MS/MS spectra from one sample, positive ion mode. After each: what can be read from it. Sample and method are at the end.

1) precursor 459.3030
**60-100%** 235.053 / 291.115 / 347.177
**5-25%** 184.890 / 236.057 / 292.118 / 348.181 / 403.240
Ion C28H44O3P+, likely [M+H]+ of C28H43O3P; structure open. Class: Benzene and substituted derivatives. Observed at 9.1 min.
Chance of each structure for C28H43O3P [M+H]+: bis(2,4-ditert-butylphenyl) hydrogen phosphite, CC(C)(C)c1ccc(OP(O)Oc2ccc(C(C)(C)C)cc2C(C)(C)C)c(C(C)(C)C)c1: 0.49; bis(3,5-ditert-butylphenyl) hydrogen phosphite, CC(C)(C)c1cc(OP(O)Oc2cc(C(C)(C)C)cc(C(C)(C)C)c2)cc(C(C)(C)C)c1: 0.03; bis(3,4-ditert-butylphenyl) hydrogen phosphite, CC(C)(C)c1ccc(OP(O)Oc2ccc(C(C)(C)C)c(C(C)(C)C)c2)cc1C(C)(C)C: 0.03; none of these: 0.45
Annotated peaks: m/z 291.115 C16H20O3P+; m/z 347.177 C20H28O3P+; m/z 403.240 C24H36O3P+ (loss of C4H8)

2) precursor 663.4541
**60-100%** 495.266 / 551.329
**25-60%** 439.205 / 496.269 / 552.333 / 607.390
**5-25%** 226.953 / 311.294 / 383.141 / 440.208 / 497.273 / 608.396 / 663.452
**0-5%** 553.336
[M+H]+ of Tris(2,4-di-tert-butylphenyl)phosphate (C42H63O4P); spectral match. CC(C)(C)c1ccc(OP(=O)(Oc2ccc(C(C)(C)C)cc2C(C)(C)C)Oc2ccc(C(C)(C)C)cc2C(C)(C)C)c(C(C)(C)C)c1. Observed at 10.9 min.
Annotated peaks: m/z 383.141 C22H24O4P+; m/z 439.205 C26H32O4P+; m/z 495.266 C30H40O4P+; m/z 551.329 C34H48O4P+; m/z 607.390 C38H56O4P+ (loss of C4H8); m/z 663.452 C42H64O4P+ precursor

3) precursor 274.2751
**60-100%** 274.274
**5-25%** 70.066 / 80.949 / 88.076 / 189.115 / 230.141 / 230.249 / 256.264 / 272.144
Ion C16H36NO2+, likely [M+H]+ of C16H35NO2; structure open. Observed at 12.2 min.
Chance of each structure: Lauryldiethanolamine, CCCCCCCCCCCCN(CCO)CCO as [M+H]+: 0.49; Palmitic acid, CCCCCCCCCCCCCCCC(=O)O as [M+NH4]+: 0.08; none of these: 0.43
Annotated peaks: m/z 70.066 C4H8N+; m/z 88.076 C4H10NO+; m/z 230.249 C14H32NO+ (loss of C2H4O); m/z 256.264 C16H34NO+ (loss of H2O); m/z 274.274 C16H36NO2+ precursor

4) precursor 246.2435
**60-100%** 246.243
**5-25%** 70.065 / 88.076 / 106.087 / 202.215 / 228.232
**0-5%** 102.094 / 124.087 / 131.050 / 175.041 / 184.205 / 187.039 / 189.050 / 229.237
Ion formula C14H32NO2+; adduct and structure open. Observed at 4.5 min.
Annotated peaks: m/z 184.205 C12H26N+ (loss of C2H6O2); m/z 202.215 C12H28NO+ (loss of C2H4O); m/z 228.232 C14H30NO+ (loss of H2O); m/z 246.243 C14H32NO2+ precursor

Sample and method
Mass spectrometer: maXis
This injection: run type: blank; method: C18 reverse phase, positive ESI, Bruker maXis Impact
Project: SEED - Mouse Fecal Samples
Accession: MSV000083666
